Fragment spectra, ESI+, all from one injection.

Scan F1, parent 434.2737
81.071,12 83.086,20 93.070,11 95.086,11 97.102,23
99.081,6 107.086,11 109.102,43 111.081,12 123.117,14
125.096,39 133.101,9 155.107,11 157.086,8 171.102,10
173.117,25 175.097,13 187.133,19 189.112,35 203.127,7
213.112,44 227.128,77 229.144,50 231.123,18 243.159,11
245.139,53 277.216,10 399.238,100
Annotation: C21H40NO8+; most likely C21H36O8 as [M+NH4]+. No structure assigned. Retention 7.1 min.
Annotated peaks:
81.071 C6H9+
83.086 C6H11+
93.070 C7H9+
95.086 C7H11+
97.102 C7H13+
99.081 C6H11O+
107.086 C8H11+
109.102 C8H13+
111.081 C7H11O+
123.117 C9H15+
125.096 C8H13O+
133.101 C10H13+
155.107 C9H15O2+
157.086 C8H13O3+
171.102 C9H15O3+
173.117 C9H17O3+
175.097 C8H15O4+
187.133 C10H19O3+
189.112 C9H17O4+
203.127 C10H19O4+
213.112 C11H17O4+
227.128 C12H19O4+
229.144 C12H21O4+
231.123 C11H19O5+
243.159 C13H23O4+ loss of C8H17NO4
245.139 C12H21O5+ loss of C9H19NO3
277.216 C18H29O2+ loss of C3H11NO6
399.238 C21H35O7+ loss of H2O + NH3

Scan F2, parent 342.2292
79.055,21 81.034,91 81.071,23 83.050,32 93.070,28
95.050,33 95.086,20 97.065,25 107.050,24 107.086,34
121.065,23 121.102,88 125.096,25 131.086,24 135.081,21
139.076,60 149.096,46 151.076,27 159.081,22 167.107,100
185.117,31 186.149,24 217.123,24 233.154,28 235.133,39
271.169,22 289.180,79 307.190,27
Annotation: Ion formula C18H32NO5+; adduct and structure open. Retention 7.1 min.
Annotated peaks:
79.055 C6H7+
81.034 C5H5O+
81.071 C6H9+
83.050 C5H7O+
93.070 C7H9+
95.050 C6H7O+
95.086 C7H11+
97.065 C6H9O+
107.050 C7H7O+
107.086 C8H11+
121.065 C8H9O+
121.102 C9H13+
125.096 C8H13O+
131.086 C10H11+
135.081 C9H11O+
139.076 C8H11O2+
149.096 C10H13O+ loss of C8H19NO4
151.076 C9H11O2+ loss of C9H21NO3
159.081 C11H11O+ loss of C7H21NO4
167.107 C10H15O2+ loss of C8H17NO3
185.117 C10H17O3+ loss of C8H15NO2
186.149 C10H20NO2+ loss of C8H12O3
233.154 C15H21O2+ loss of C3H11NO3
271.169 C18H23O2+ loss of H9NO3
289.180 C18H25O3+ loss of 2 H2O + NH3
307.190 C18H27O4+ loss of H2O + NH3

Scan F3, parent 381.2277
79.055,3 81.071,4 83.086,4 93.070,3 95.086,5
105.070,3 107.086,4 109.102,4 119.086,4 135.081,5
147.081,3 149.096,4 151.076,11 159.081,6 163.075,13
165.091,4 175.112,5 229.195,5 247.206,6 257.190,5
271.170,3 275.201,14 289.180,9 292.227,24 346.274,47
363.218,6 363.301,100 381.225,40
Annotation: Unassigned. Retention 7.1 min.

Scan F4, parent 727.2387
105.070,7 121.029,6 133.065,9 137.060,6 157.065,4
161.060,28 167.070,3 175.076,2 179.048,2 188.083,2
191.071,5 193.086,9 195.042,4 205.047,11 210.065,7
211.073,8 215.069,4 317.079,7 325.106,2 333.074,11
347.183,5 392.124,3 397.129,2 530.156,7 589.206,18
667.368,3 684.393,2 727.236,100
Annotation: C38H40NaO13+; most likely C38H40O13 as [M+Na]+. No structure assigned. Retention 7.2 min.
Annotated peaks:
105.070 C8H9+
121.029 C7H5O2+
133.065 C9H9O+
137.060 C8H9O2+
157.065 C11H9O+
161.060 C10H9O2+
175.076 C11H11O2+
179.048 C11H8NaO+
191.071 C11H11O3+
193.086 C11H13O3+
195.042 C11H8NaO2+
205.047 C9H10NaO4+
210.065 C12H11NaO2+•
211.073 C12H12NaO2+
215.069 C11H12NaO3+
317.079 C18H14NaO4+
325.106 C17H18NaO5+
333.074 C18H14NaO5+
347.183 C18H28NaO5+
397.129 C22H21O7+
530.156 C28H27NaO9+•
589.206 C31H34NaO10+ loss of C7H6O3
727.236 C38H40NaO13+ (precursor)

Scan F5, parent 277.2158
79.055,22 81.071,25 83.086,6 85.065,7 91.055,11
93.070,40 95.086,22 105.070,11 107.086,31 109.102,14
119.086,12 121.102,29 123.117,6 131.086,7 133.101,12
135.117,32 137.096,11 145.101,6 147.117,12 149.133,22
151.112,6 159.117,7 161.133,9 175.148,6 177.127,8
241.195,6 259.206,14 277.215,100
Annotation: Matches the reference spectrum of FA 18:4: C18H28O2, ion [M+H]+. Retention 7.2 min.
Annotated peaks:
79.055 C6H7+ loss of C12H22O2
81.071 C6H9+ loss of C12H20O2
83.086 C6H11+ loss of C12H18O2
85.065 C5H9O+ loss of C13H20O
91.055 C7H7+ loss of C11H22O2
93.070 C7H9+ loss of C11H20O2
95.086 C7H11+ loss of C11H18O2
105.070 C8H9+ loss of C10H20O2
107.086 C8H11+ loss of C10H18O2
109.102 C8H13+ loss of C10H16O2
119.086 C9H11+ loss of C9H18O2
121.102 C9H13+ loss of C9H16O2
123.117 C9H15+ loss of C9H14O2
131.086 C10H11+ loss of C8H18O2
133.101 C10H13+ loss of C8H16O2
135.117 C10H15+ loss of C8H14O2
137.096 C9H13O+ loss of C9H16O
145.101 C11H13+ loss of C7H16O2
147.117 C11H15+ loss of C7H14O2
149.133 C11H17+ loss of C7H12O2
151.112 C10H15O+ loss of C8H14O
159.117 C12H15+ loss of C6H14O2
161.133 C12H17+ loss of C6H12O2
175.148 C13H19+ loss of C5H10O2
177.127 C12H17O+ loss of C6H12O
241.195 C18H25+ loss of 2 H2O
259.206 C18H27O+ loss of H2O
277.215 C18H29O2+ (precursor)

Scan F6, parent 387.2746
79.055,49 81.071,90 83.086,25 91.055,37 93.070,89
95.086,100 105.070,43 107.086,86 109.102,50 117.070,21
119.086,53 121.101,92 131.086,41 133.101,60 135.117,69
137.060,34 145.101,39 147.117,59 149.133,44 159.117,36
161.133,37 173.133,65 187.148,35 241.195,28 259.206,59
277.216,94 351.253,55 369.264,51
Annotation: C21H39O6+; most likely C21H38O6 as [M+H]+. No structure assigned. Retention 7.3 min.
Annotated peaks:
79.055 C6H7+
81.071 C6H9+
83.086 C6H11+
91.055 C7H7+
93.070 C7H9+
95.086 C7H11+
105.070 C8H9+
107.086 C8H11+
109.102 C8H13+
117.070 C9H9+
119.086 C9H11+
121.101 C9H13+
131.086 C10H11+
133.101 C10H13+
135.117 C10H15+
137.060 C8H9O2+
145.101 C11H13+
147.117 C11H15+
149.133 C11H17+
159.117 C12H15+
161.133 C12H17+
173.133 C13H17+
187.148 C14H19+
241.195 C18H25+ loss of C3H14O6
259.206 C18H27O+ loss of C3H12O5
277.216 C18H29O2+ loss of C3H10O4
351.253 C21H35O4+ loss of 2 H2O
369.264 C21H37O5+ loss of H2O

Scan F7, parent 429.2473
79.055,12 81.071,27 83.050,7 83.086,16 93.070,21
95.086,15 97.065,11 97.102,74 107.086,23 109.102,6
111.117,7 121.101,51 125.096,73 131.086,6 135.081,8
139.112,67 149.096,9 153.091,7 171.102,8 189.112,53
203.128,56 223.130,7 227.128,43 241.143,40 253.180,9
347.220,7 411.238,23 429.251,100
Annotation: Ion formula C22H37O8+; adduct and structure open. Retention 7.3 min.
Annotated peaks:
79.055 C6H7+
81.071 C6H9+
83.050 C5H7O+
83.086 C6H11+
93.070 C7H9+
95.086 C7H11+
97.065 C6H9O+
97.102 C7H13+
107.086 C8H11+
109.102 C8H13+
111.117 C8H15+
121.101 C9H13+
125.096 C8H13O+
131.086 C10H11+
135.081 C9H11O+
139.112 C9H15O+
149.096 C10H13O+
153.091 C9H13O2+
171.102 C9H15O3+
189.112 C9H17O4+
203.128 C10H19O4+
227.128 C12H19O4+
241.143 C13H21O4+ loss of C9H16O4
253.180 C15H25O3+ loss of C7H12O5
411.238 C22H35O7+ loss of H2O
429.251 C22H37O8+ (precursor)

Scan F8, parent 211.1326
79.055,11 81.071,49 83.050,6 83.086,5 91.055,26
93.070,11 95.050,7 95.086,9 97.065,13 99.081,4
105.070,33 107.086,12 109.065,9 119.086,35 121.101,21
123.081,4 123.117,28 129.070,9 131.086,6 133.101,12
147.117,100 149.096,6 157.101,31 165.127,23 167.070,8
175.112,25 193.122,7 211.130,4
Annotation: Level 3: related to FA 12:2;O2, with -H2O (-18.0106 Da). (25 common, 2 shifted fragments) That gives C12H19O3+. The scaffold is a hypothesis. Retention 7.3 min.
Annotated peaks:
79.055 C6H7+ loss of C6H12O3
81.071 C6H9+ loss of C6H10O3
83.050 C5H7O+ loss of C7H12O2
83.086 C6H11+ loss of C6H8O3
91.055 C7H7+ loss of C5H12O3
93.070 C7H9+ loss of C5H10O3
95.050 C6H7O+ loss of C6H12O2
95.086 C7H11+ loss of C5H8O3
97.065 C6H9O+ loss of C6H10O2
99.081 C6H11O+ loss of C6H8O2
105.070 C8H9+ loss of C4H10O3
107.086 C8H11+ loss of C4H8O3
109.065 C7H9O+ loss of C5H10O2
119.086 C9H11+ loss of C3H8O3
121.101 C9H13+ loss of C3H6O3
123.081 C8H11O+ loss of C4H8O2
123.117 C9H15+ loss of C3H4O3
129.070 C10H9+ loss of C2H10O3
133.101 C10H13+ loss of C2H6O3
147.117 C11H15+ loss of CH2O2 + H2O
157.101 C12H13+ loss of 3 H2O
165.127 C11H17O+ loss of CH2O2
175.112 C12H15O+ loss of 2 H2O
193.122 C12H17O2+ loss of H2O

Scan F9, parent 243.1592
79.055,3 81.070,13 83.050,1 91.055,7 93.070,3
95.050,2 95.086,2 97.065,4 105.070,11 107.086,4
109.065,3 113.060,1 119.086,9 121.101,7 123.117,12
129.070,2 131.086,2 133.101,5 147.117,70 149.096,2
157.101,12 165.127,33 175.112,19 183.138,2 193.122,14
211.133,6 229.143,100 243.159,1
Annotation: Ion formula C13H23O4+; adduct and structure open. Retention 7.3 min.
Annotated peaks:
81.070 C6H9+ loss of C7H14O4
91.055 C7H7+ loss of C6H16O4
105.070 C8H9+ loss of C5H14O4
107.086 C8H11+ loss of C5H12O4
119.086 C9H11+ loss of C4H12O4
121.101 C9H13+ loss of C4H10O4
123.117 C9H15+ loss of C4H8O4
133.101 C10H13+ loss of C3H10O4
147.117 C11H15+ loss of C2H8O4
157.101 C12H13+ loss of CH10O4
165.127 C11H17O+ loss of C2H6O3
175.112 C12H15O+ loss of CH8O3
193.122 C12H17O2+ loss of CH6O2
211.133 C12H19O3+ loss of CH4O
229.143 C12H21O4+ loss of CH2
243.159 C13H23O4+ (precursor)

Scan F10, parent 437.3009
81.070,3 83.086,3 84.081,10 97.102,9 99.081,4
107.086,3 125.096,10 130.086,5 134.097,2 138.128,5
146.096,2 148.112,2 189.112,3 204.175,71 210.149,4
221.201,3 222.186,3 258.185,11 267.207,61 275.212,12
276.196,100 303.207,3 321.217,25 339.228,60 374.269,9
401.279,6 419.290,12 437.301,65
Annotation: Best ion formula, uncertain: C24H41N2O5+. Retention 7.4 min.
Annotated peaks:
84.081 C5H10N+
97.102 C7H13+
125.096 C8H13O+
130.086 C6H12NO2+
138.128 C9H16N+
204.175 C14H22N+
258.185 C17H24NO+ loss of C7H17NO4
267.207 C15H27N2O2+ loss of C9H14O3
275.212 C17H27N2O+ loss of C7H14O4
276.196 C17H26NO2+ loss of C7H15NO3
321.217 C18H29N2O3+ loss of C6H12O2
339.228 C18H31N2O4+ loss of C6H10O
374.269 C23H36NO3+ loss of CH5NO2
401.279 C24H37N2O3+ loss of 2 H2O
437.301 C24H41N2O5+ (precursor)

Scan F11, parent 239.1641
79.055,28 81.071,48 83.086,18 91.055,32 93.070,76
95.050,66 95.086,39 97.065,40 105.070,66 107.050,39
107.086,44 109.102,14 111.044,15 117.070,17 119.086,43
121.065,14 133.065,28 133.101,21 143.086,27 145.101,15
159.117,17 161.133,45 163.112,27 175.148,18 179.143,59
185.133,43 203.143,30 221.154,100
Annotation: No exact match. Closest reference: 8-[3-oxo-2-[(E)-pent-2-enyl]cyclopenten-1-yl]octanoic acid, CCC=CCC1=C(CCCCCCCC(=O)O)CCC1=O ([M+H]+ 293.2111), shifted by -54.0470 (-C4H6). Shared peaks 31, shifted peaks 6. Ion C14H23O3+, neutral C14H22O3. The scaffold is a hypothesis. Retention 7.4 min.
Annotated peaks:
79.055 C6H7+ loss of C8H16O3
81.071 C6H9+ loss of C8H14O3
91.055 C7H7+ loss of C7H16O3
93.070 C7H9+ loss of C7H14O3
95.050 C6H7O+ loss of C8H16O2
95.086 C7H11+ loss of C7H12O3
97.065 C6H9O+ loss of C8H14O2
105.070 C8H9+ loss of C6H14O3
107.050 C7H7O+ loss of C7H16O2
107.086 C8H11+ loss of C6H12O3
109.102 C8H13+ loss of C6H10O3
117.070 C9H9+ loss of C5H14O3
119.086 C9H11+ loss of C5H12O3
121.065 C8H9O+ loss of C6H14O2
133.101 C10H13+ loss of C4H10O3
143.086 C11H11+ loss of C3H12O3
145.101 C11H13+ loss of C3H10O3
159.117 C12H15+ loss of C2H8O3
163.112 C11H15O+ loss of C3H8O2
203.143 C14H19O+ loss of 2 H2O
221.154 C14H21O2+ loss of H2O

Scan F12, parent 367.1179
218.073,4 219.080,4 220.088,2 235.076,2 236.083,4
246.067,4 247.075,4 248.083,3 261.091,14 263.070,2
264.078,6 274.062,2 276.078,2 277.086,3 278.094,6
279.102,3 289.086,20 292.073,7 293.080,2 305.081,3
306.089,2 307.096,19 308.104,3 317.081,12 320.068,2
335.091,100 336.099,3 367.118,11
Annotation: C21H19O6+; most likely C21H18O6 as [M+H]+. No structure assigned. Retention 7.4 min.
Annotated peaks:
247.075 C17H11O2+ loss of C4H8O4
261.091 C18H13O2+ loss of C3H6O4
289.086 C19H13O3+ loss of C2H6O3
307.096 C19H15O4+ loss of C2H4O2
317.081 C20H13O4+ loss of CH6O2
335.091 C20H15O5+ loss of CH4O
367.118 C21H19O6+ (precursor)

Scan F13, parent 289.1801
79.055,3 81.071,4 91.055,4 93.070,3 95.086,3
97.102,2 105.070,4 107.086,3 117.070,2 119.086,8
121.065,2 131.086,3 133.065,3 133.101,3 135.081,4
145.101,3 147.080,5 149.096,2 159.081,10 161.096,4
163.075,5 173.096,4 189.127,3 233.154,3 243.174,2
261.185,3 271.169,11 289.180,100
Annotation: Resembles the [M+H-H2O]+ spectrum of FA 18:4;O (m/z 275.2006); the precursor differs by +O -H2. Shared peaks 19, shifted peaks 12. That gives C18H25O3+. The scaffold is a hypothesis. Retention 7.4 min.
Annotated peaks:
79.055 C6H7+
81.071 C6H9+
91.055 C7H7+ loss of C11H18O3
93.070 C7H9+ loss of C11H16O3
95.086 C7H11+ loss of C11H14O3
97.102 C7H13+ loss of C11H12O3
105.070 C8H9+ loss of C10H16O3
107.086 C8H11+ loss of C10H14O3
117.070 C9H9+ loss of C9H16O3
119.086 C9H11+ loss of C9H14O3
121.065 C8H9O+ loss of C10H16O2
131.086 C10H11+ loss of C8H14O3
133.065 C9H9O+ loss of C9H16O2
133.101 C10H13+ loss of C8H12O3
135.081 C9H11O+ loss of C9H14O2
145.101 C11H13+ loss of C7H12O3
147.080 C10H11O+ loss of C8H14O2
149.096 C10H13O+ loss of C8H12O2
159.081 C11H11O+ loss of C7H14O2
161.096 C11H13O+ loss of C7H12O2
163.075 C10H11O2+ loss of C8H14O
173.096 C12H13O+ loss of C6H12O2
233.154 C15H21O2+ loss of C3H4O
243.174 C17H23O+ loss of CH2O2
271.169 C18H23O2+ loss of H2O
289.180 C18H25O3+ (precursor)

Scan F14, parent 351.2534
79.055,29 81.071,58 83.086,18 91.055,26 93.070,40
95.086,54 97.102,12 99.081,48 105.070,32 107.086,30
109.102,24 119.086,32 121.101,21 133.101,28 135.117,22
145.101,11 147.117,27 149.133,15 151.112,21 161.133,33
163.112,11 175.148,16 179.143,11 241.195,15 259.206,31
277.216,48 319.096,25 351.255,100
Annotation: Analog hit: FA 18:3;O | [M+H]+ | delta +56.0262 | +C3H4O. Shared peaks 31, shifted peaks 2. Ion C21H35O4+, neutral C21H34O4. The formula is firmer than the structure. Retention 7.5 min.
Annotated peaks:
79.055 C6H7+
81.071 C6H9+
83.086 C6H11+
91.055 C7H7+
93.070 C7H9+
95.086 C7H11+
97.102 C7H13+
99.081 C6H11O+
105.070 C8H9+
107.086 C8H11+
109.102 C8H13+
119.086 C9H11+
121.101 C9H13+
133.101 C10H13+
135.117 C10H15+
145.101 C11H13+
147.117 C11H15+
149.133 C11H17+
151.112 C10H15O+
161.133 C12H17+ loss of C9H18O4
163.112 C11H15O+ loss of C10H20O3
179.143 C12H19O+ loss of C9H16O3
277.216 C18H29O2+ loss of C3H6O2
351.255 C21H35O4+ (precursor)

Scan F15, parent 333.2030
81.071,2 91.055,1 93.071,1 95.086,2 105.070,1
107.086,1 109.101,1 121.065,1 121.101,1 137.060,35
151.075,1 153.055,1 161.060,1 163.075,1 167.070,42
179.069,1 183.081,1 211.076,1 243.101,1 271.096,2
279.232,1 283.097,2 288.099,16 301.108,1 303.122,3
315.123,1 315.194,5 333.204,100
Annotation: C18H30NaO4+; most likely C18H30O4 as [M+Na]+. No structure assigned. Retention 7.6 min.
Annotated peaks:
81.071 C6H9+
137.060 C8H9O2+ loss of C10H21NaO2
167.070 C9H11O3+ loss of C9H19NaO
315.194 C18H28NaO3+ loss of H2O
333.204 C18H30NaO4+ (precursor)

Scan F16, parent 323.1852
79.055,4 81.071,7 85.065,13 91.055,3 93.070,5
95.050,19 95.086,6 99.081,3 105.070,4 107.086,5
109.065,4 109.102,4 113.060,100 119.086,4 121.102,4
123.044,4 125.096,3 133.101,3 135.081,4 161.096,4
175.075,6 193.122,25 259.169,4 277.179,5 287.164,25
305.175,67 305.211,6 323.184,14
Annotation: Ion formula C18H27O5+; adduct and structure open. Retention 7.6 min.
Annotated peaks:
81.071 C6H9+
85.065 C5H9O+
93.070 C7H9+
95.050 C6H7O+
95.086 C7H11+
105.070 C8H9+
107.086 C8H11+
109.065 C7H9O+
113.060 C6H9O2+
123.044 C7H7O2+
135.081 C9H11O+ loss of C9H16O4
175.075 C11H11O2+ loss of C7H16O3
193.122 C12H17O2+ loss of C6H10O3
277.179 C17H25O3+ loss of CH2O2
287.164 C18H23O3+ loss of 2 H2O
305.175 C18H25O4+ loss of H2O
323.184 C18H27O5+ (precursor)

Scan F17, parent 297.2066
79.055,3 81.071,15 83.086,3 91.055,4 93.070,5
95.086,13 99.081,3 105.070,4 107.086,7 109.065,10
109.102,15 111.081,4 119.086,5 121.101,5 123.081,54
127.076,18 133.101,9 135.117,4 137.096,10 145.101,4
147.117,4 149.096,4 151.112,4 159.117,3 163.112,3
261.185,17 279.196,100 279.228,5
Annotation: Ion formula C17H29O4+; adduct and structure open. Retention 7.7 min.
Annotated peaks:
81.071 C6H9+
93.070 C7H9+
95.086 C7H11+
105.070 C8H9+ loss of C9H20O4
107.086 C8H11+ loss of C9H18O4
109.065 C7H9O+ loss of C10H20O3
109.102 C8H13+ loss of C9H16O4
119.086 C9H11+ loss of C8H18O4
121.101 C9H13+ loss of C8H16O4
123.081 C8H11O+ loss of C9H18O3
127.076 C7H11O2+ loss of C10H18O2
133.101 C10H13+ loss of C7H16O4
135.117 C10H15+ loss of C7H14O4
137.096 C9H13O+ loss of C8H16O3
149.096 C10H13O+ loss of C7H16O3
261.185 C17H25O2+ loss of 2 H2O
279.196 C17H27O3+ loss of H2O

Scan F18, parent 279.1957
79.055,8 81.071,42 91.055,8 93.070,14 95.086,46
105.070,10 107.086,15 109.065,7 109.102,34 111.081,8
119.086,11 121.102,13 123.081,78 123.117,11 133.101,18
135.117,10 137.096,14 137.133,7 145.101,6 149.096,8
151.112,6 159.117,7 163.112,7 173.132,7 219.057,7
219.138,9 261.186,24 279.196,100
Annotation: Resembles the [M+H]+ spectrum of b-Caryophyllene oxide (C=C1CCC2OC2(C)CCC2C1CC2(C)C, m/z 221.1900); the precursor differs by +C2H2O2. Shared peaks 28, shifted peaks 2. Formula C17H26O3, [M+H]+. The link is tentative. Possibly an in-source product of F17. Retention 7.7 min.
Annotated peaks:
79.055 C6H7+
81.071 C6H9+ loss of C11H18O3
91.055 C7H7+ loss of C10H20O3
93.070 C7H9+ loss of C10H18O3
95.086 C7H11+ loss of C10H16O3
105.070 C8H9+ loss of C9H18O3
107.086 C8H11+ loss of C9H16O3
109.065 C7H9O+ loss of C10H18O2
109.102 C8H13+ loss of C9H14O3
111.081 C7H11O+ loss of C10H16O2
119.086 C9H11+ loss of C8H16O3
121.102 C9H13+ loss of C8H14O3
123.081 C8H11O+ loss of C9H16O2
123.117 C9H15+ loss of C8H12O3
133.101 C10H13+ loss of C7H14O3
135.117 C10H15+ loss of C7H12O3
137.096 C9H13O+ loss of C8H14O2
137.133 C10H17+ loss of C7H10O3
145.101 C11H13+ loss of C6H14O3
151.112 C10H15O+ loss of C7H12O2
159.117 C12H15+ loss of C5H12O3
219.138 C14H19O2+ loss of C3H8O
261.186 C17H25O2+ loss of H2O
279.196 C17H27O3+ (precursor)

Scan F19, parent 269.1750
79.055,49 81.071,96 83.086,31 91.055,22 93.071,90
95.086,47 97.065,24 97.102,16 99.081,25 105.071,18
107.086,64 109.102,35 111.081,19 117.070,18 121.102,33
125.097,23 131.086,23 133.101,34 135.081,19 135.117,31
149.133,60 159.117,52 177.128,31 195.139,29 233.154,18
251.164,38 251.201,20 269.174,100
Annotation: Ion formula C15H25O4+; adduct and structure open. Retention 7.7 min.
Annotated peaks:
79.055 C6H7+ loss of C9H18O4
81.071 C6H9+ loss of C9H16O4
83.086 C6H11+ loss of C9H14O4
91.055 C7H7+ loss of C8H18O4
93.071 C7H9+ loss of C8H16O4
95.086 C7H11+ loss of C8H14O4
97.065 C6H9O+ loss of C9H16O3
97.102 C7H13+ loss of C8H12O4
99.081 C6H11O+ loss of C9H14O3
105.071 C8H9+ loss of C7H16O4
107.086 C8H11+ loss of C7H14O4
109.102 C8H13+ loss of C7H12O4
111.081 C7H11O+ loss of C8H14O3
117.070 C9H9+ loss of C6H16O4
121.102 C9H13+ loss of C6H12O4
125.097 C8H13O+ loss of C7H12O3
131.086 C10H11+ loss of C5H14O4
133.101 C10H13+ loss of C5H12O4
135.081 C9H11O+ loss of C6H14O3
135.117 C10H15+ loss of C5H10O4
149.133 C11H17+ loss of C4H8O4
159.117 C12H15+ loss of C3H10O4
177.128 C12H17O+ loss of C3H8O3
195.139 C12H19O2+ loss of C3H6O2
233.154 C15H21O2+ loss of 2 H2O
251.164 C15H23O3+ loss of H2O
269.174 C15H25O4+ (precursor)

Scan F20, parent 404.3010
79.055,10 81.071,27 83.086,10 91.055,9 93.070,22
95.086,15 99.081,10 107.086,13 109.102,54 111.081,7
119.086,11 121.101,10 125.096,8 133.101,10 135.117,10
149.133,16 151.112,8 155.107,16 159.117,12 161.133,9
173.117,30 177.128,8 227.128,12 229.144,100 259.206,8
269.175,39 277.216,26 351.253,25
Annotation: C21H42NO6+; most likely C21H38O6 as [M+NH4]+. No structure assigned. Retention 7.8 min.
Annotated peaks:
79.055 C6H7+
81.071 C6H9+
83.086 C6H11+
91.055 C7H7+
93.070 C7H9+
95.086 C7H11+
99.081 C6H11O+
107.086 C8H11+
109.102 C8H13+
111.081 C7H11O+
119.086 C9H11+
121.101 C9H13+
125.096 C8H13O+
133.101 C10H13+
135.117 C10H15+
149.133 C11H17+
151.112 C10H15O+
155.107 C9H15O2+
159.117 C12H15+
161.133 C12H17+
173.117 C9H17O3+
177.128 C12H17O+
229.144 C12H21O4+ loss of C9H21NO2
259.206 C18H27O+ loss of C3H15NO5
277.216 C18H29O2+ loss of C3H13NO4
351.253 C21H35O4+ loss of 2 H2O + NH3

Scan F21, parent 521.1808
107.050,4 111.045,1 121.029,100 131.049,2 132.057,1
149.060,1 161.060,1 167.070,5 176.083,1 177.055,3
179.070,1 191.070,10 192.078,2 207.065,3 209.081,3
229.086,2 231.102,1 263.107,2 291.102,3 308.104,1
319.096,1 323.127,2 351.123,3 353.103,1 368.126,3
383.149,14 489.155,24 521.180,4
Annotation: Ion formula C29H29O9+; adduct and structure open. Retention 7.8 min.
Annotated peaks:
121.029 C7H5O2+
167.070 C9H11O3+
191.070 C11H11O3+
383.149 C22H23O6+ loss of C7H6O3
489.155 C28H25O8+ loss of CH4O
521.180 C29H29O9+ (precursor)

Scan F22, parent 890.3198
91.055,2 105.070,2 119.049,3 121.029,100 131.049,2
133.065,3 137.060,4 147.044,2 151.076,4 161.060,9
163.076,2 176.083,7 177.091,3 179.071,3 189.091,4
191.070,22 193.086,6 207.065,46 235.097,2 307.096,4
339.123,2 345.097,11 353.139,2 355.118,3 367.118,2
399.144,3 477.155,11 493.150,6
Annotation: C46H52NO17+; most likely C46H48O17 as [M+NH4]+. No structure assigned. Retention 7.8 min.
Annotated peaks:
121.029 C7H5O2+
151.076 C9H11O2+
161.060 C10H9O2+
191.070 C11H11O3+
193.086 C11H13O3+
207.065 C11H11O4+
345.097 C18H17O7+
477.155 C27H25O8+
493.150 C27H25O9+

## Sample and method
Species: Mus musculus
Instrument: Q Exactive
Study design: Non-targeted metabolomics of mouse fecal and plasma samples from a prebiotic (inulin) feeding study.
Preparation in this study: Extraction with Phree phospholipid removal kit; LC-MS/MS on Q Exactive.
Extract: Phree phospholipid removal kit
Treatment: inulin prebiotic
Project: Plasma and Fecal Samples
